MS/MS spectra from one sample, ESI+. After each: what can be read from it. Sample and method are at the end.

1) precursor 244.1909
# LARGE, above 25% of base peak
180.175 [C12H22N+ loss of CH2O2 + H2O], 226.180 [C13H24NO2+ loss of H2O]
# MEDIUM, 5-25%
81.070 [C6H9+], 83.086 [C6H11+], 95.086 [C7H11+], 107.086 [C8H11+], 163.148 [C12H19+ loss of CH7NO3], 181.159 [C12H21O+ loss of CH5NO2], 208.170 [C13H22NO+ loss of 2 H2O]
# SMALL, below 5%
121.101 [C9H13+]
ID: Likely formula C13H25NO3 ([M+H]+, ion C13H26NO3+). Class: Fatty Acyls. Confidence 0.99. Retention 448 s.
Ranked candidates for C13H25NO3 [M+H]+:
13-amino-13-oxotridecanoic acid, NC(=O)CCCCCCCCCCCC(=O)O (in silico): 0.21
not listed: 0.79

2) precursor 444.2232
# LARGE, above 25% of base peak
149.060 [C9H9O2+]
# MEDIUM, 5-25%
105.034 [C7H5O+], 155.070 [C8H11O3+], 173.081 [C8H13O4+], 211.097 [C11H15O4+], 217.107 [C10H17O5+], 261.134 [C12H21O6+]
# SMALL, below 5%
111.044 [C6H7O2+], 365.160
ID: Likely formula C21H30O9 ([M+NH4]+, ion C21H34NO9+). Class: Benzene and substituted derivatives. Confidence 1.00. Retention 486 s.
Ranked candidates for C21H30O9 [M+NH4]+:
O=C(CCCCC(=O)OCCOCCOC(=O)c1ccccc1)OCCOCCO (in silico): 0.13
O=C(O)CCCCC(=O)OCCOCCOCCOCCOC(=O)c1ccccc1: 0.08
not listed: 0.79

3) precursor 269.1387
# LARGE, above 25% of base peak
167.107 [C10H15O2+], 195.102 [C11H15O3+ loss of C3H6O2], 237.112 [C13H17O4+ loss of CH4O]
# MEDIUM, 5-25%
83.086 [C6H11+], 107.086 [C8H11+], 139.112 [C9H15O+], 149.096 [C10H13O+], 177.091 [C11H13O2+ loss of C3H8O3], 209.117 [C12H17O3+ loss of C2H4O2], 269.138 [C14H21O5+ (precursor)]
ID: Likely formula C14H20O5 ([M+H]+, ion C14H21O5+). Confidence 0.95. Retention 445 s.

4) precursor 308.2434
# LARGE, above 25% of base peak
99.081 [C6H11O+], 115.075 [C6H11O2+], 157.123 [C9H17O2+], 291.217 [C15H31O5+ loss of NH3]
# MEDIUM, 5-25%
81.070 [C6H9+], 97.065 [C6H9O+], 101.060 [C5H9O2+], 101.096 [C6H13O+], 117.091 [C6H13O2+], 229.144
ID: Likely formula C15H30O5 ([M+NH4]+, ion C15H34NO5+). Confidence 0.89. Retention 453 s.

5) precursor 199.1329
# LARGE, above 25% of base peak
107.086 [C8H11+ loss of C3H8O3], 109.065 [C7H9O+ loss of C4H10O2], 121.101 [C9H13+ loss of C2H6O3], 149.096 [C10H13O+ loss of CH6O2]
# MEDIUM, 5-25%
79.054 [C6H7+], 93.070 [C7H9+], 105.070 [C8H9+ loss of C3H10O3], 131.086 [C10H11+ loss of CH8O3], 167.107 [C10H15O2+ loss of CH4O], 181.122 [C11H17O2+ loss of H2O]
ID: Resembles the [M+H]+ spectrum of Methyl jasmonate (CCC=CCC1C(=O)CCC1CC(=O)OC, m/z 225.1485); the precursor differs by -C2H2. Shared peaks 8, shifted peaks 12. That gives C11H18O3 ([M+H]+). The link is tentative. Retention 462 s.

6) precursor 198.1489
# LARGE, above 25% of base peak
93.070 [C7H9+], 107.086 [C8H11+ loss of C3H9NO2], 135.117 [C10H15+ loss of CH5NO2], 152.143 [C10H18N+ loss of CH2O2], 153.128 [C10H17O+ loss of CH3NO], 198.149 [C11H20NO2+ (precursor)]
# MEDIUM, 5-25%
81.070 [C6H9+], 97.065 [C6H9O+], 170.154 [C10H20NO+ loss of CO], 180.138 [C11H18NO+ loss of H2O]
ID: The ion is C11H20NO2+. Confidence 1.00. Retention 453 s.

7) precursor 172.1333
# LARGE, above 25% of base peak
109.101 [C8H13+ loss of CH5NO2]
# MEDIUM, 5-25%
81.070 [C6H9+ loss of C3H9NO2], 95.086 [C7H11+ loss of C2H7NO2], 119.086 [C9H11+ loss of 2 H2O + NH3], 137.096 [C9H13O+ loss of H2O + NH3], 155.107 [C9H15O2+ loss of NH3]
# SMALL, below 5%
83.086 [C6H11+ loss of C3H7NO2], 91.054, 111.081, 172.133 [C9H18NO2+ (precursor)]
ID: The ion is C9H18NO2+. Confidence 1.00. Retention 488 s.

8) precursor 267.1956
# LARGE, above 25% of base peak
213.164 [C16H21+ loss of 3 H2O], 231.175 [C16H23O+ loss of 2 H2O], 249.185 [C16H25O2+ loss of H2O], 267.196 [C16H27O3+ (precursor)]
# MEDIUM, 5-25%
133.101 [C10H13+], 157.101, 161.133 [C12H17+], 171.117 [C13H15+ loss of C3H12O3], 173.133 [C13H17+ loss of C3H10O3], 175.112
ID: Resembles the [M+H-H2O]+ spectrum of aphidicolin (CC1(CO)C(O)CCC2(C)C1CCC1CC3CC12CCC3(O)CO, m/z 321.2424); the precursor differs by -C4H6. (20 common, 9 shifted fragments) Ion formula C16H27O3+. The formula is firmer than the structure. Retention 449 s.

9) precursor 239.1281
# LARGE, above 25% of base peak
105.034 [C7H5O+], 117.055 [C5H9O3+], 149.060 [C9H9O2+ loss of C4H10O2], 163.075 [C10H11O2+ loss of C3H8O2]
# SMALL, below 5%
95.049
ID: Likely formula C13H18O4 ([M+H]+, ion C13H19O4+). Class: Benzene and substituted derivatives. Confidence 0.96. Retention 466 s.

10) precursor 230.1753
# LARGE, above 25% of base peak
135.117 [C10H15+ loss of C2H9NO3], 198.149 [C11H20NO2+ loss of CH4O]
# MEDIUM, 5-25%
93.070 [C7H9+], 97.065 [C6H9O+], 107.086 [C8H11+], 152.144 [C10H18N+ loss of C2H6O3], 153.128 [C10H17O+ loss of C2H7NO2], 163.112 [C11H15O+ loss of CH9NO2], 170.154 [C10H20NO+ loss of C2H4O2], 180.138 [C11H18NO+ loss of CH6O2]
ID: Likely formula C12H23NO3 ([M+H]+, ion C12H24NO3+). Class: Fatty Acyls. Confidence 1.00. Retention 452 s.

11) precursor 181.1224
# LARGE, above 25% of base peak
107.086 [C8H11+ loss of C3H6O2], 121.101 [C9H13+ loss of C2H4O2], 149.096 [C10H13O+ loss of CH4O]
# MEDIUM, 5-25%
79.054 [C6H7+], 93.070 [C7H9+ loss of C4H8O2], 105.070 [C8H9+ loss of C3H8O2], 131.086 [C10H11+ loss of CH6O2], 181.122 [C11H17O2+ (precursor)]
# SMALL, below 5%
91.054
ID: The ion is C11H17O2+. Confidence 1.00. Retention 463 s.

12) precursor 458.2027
# LARGE, above 25% of base peak
149.023 [C8H5O3+], 155.070 [C8H11O3+], 187.097 [C9H15O4+]
# MEDIUM, 5-25%
89.060 [C4H9O2+], 111.044 [C6H7O2+], 193.050 [C10H9O4+], 423.165 [C21H27O9+ loss of H2O + NH3]
# SMALL, below 5%
99.080, 231.123, 237.076
ID: Likely formula C21H28O10 ([M+NH4]+, ion C21H32NO10+). Class: Carboxylic acids and derivatives. Confidence 0.99. Retention 470 s.

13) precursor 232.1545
# LARGE, above 25% of base peak
101.060 [C5H9O2+], 111.044 [C6H7O2+], 129.055 [C6H9O3+], 147.065 [C6H11O4+ loss of C5H11N], 215.128 [C11H19O4+ loss of NH3]
# MEDIUM, 5-25%
83.049 [C5H7O+], 197.117 [C11H17O3+ loss of H2O + NH3]
# SMALL, below 5%
179.107
ID: The ion is C11H22NO4+. Confidence 1.00. Retention 457 s.

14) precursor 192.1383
# LARGE, above 25% of base peak
119.049 [C8H7O+ from *C(=O)c1cccc(C)c1], 192.138 [C12H18NO+ (precursor)]
# MEDIUM, 5-25%
100.076 [C5H10NO+ from *C(=O)N(CC)CC]
# SMALL, below 5%
91.054, 109.065
ID: [M+H]+ of C12H17NO: DEET, CCN(CC)C(=O)c1cccc(C)c1. Class: Benzene and substituted derivatives. Confidence 0.94. Retention 457 s.
Ranked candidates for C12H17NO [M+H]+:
DEET, CCN(CC)C(=O)c1cccc(C)c1: 0.94
not listed: 0.06

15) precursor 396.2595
# LARGE, above 25% of base peak
89.060 [C4H9O2+], 155.070 [C8H11O3+], 163.133 [C8H19O3+], 173.081 [C8H13O4+], 217.107 [C10H17O5+], 261.134
# MEDIUM, 5-25%
101.096 [C6H13O+], 107.070 [C4H11O3+], 111.044 [C6H7O2+], 145.122 [C8H17O2+]
ID: Likely formula C18H34O8 ([M+NH4]+, ion C18H38NO8+). Confidence 1.00. Retention 475 s.
Ranked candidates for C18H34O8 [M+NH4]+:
CCCCOCCOCCOC(=O)CCCCC(=O)OCCOCCO (in silico): 0.19
not listed: 0.81

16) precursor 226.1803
# LARGE, above 25% of base peak
163.148 [C12H19+ loss of CH5NO2], 180.175 [C12H22N+ loss of CH2O2], 226.180 [C13H24NO2+ (precursor)]
# MEDIUM, 5-25%
81.070 [C6H9+], 83.086 [C6H11+], 95.086 [C7H11+], 97.101 [C7H13+], 107.086 [C8H11+], 121.101 [C9H13+], 208.170 [C13H22NO+ loss of H2O]
ID: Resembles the [M+H-H2O]+ spectrum of Brassylic acid (O=C(O)CCCCCCCCCCCC(=O)O, m/z 227.1642); the precursor differs by +HN -O. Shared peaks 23, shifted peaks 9. That gives C13H24NO2+. Reads as O replaced by NH (such as acid to amide). The scaffold is a hypothesis. Retention 448 s.

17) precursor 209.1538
# LARGE, above 25% of base peak
123.081 [C8H11O+ loss of C5H10O], 133.101 [C10H13+ loss of C3H8O2], 136.048, 151.112 [C10H15O+ loss of C3H6O]
# MEDIUM, 5-25%
99.044 [C5H7O2+], 135.044, 135.080 [C9H11O+ loss of C4H10O], 173.133 [C13H17+ loss of 2 H2O], 191.143 [C13H19O+ loss of H2O], 209.154 [C13H21O2+ (precursor)]
ID: The ion is C13H21O2+. Confidence 1.00. Retention 446 s.

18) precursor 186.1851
# LARGE, above 25% of base peak
112.112 [C7H14N+ loss of C4H10O], 130.123 [C7H16NO+ loss of C4H8], 186.185 [C11H24NO+ (precursor)]
# SMALL, below 5%
84.081 [C5H10N+], 84.960, 88.076 [C4H10NO+ loss of C7H14], 95.086 [C7H11+ loss of C4H13NO], 98.097 [C6H12N+ loss of C5H12O], 115.123, 141.139
ID: Likely formula C11H23NO ([M+H]+, ion C11H24NO+). Confidence 0.85. Retention 480 s.

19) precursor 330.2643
# LARGE, above 25% of base peak
157.102 [C12H13+], 159.117 [C12H15+], 173.133 [C13H17+], 199.148 [C15H19+], 217.159 [C15H21O+], 235.169 [C15H23O2+ loss of C3H13NO2], 253.180 [C15H25O3+ loss of C3H11NO]
# MEDIUM, 5-25%
133.101 [C10H13+], 147.117 [C11H15+], 161.096 [C11H13O+]
ID: Likely formula C18H32O4 ([M+NH4]+, ion C18H36NO4+). Confidence 0.89. Retention 465 s.

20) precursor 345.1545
# LARGE, above 25% of base peak
155.070 [C8H11O3+], 173.081 [C8H13O4+], 217.107 [C10H17O5+], 345.155 [C16H25O8+ (precursor)]
# MEDIUM, 5-25%
83.049 [C5H7O+], 101.060 [C5H9O2+], 111.044 [C6H7O2+], 115.087, 127.075 [C7H11O2+], 129.055 [C6H9O3+]
ID: The ion is C16H25O8+. Confidence 0.92. Retention 462 s.

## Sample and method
Source given for the study: environmental samples
Mass spectrometer: Q Exactive
Study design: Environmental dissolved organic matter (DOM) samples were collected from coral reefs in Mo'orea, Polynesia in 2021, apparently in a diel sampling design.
Material: reef water dissolved organic matter
Setting: coral reef
Study: Moorea2021 Diel PearlJam Recharge
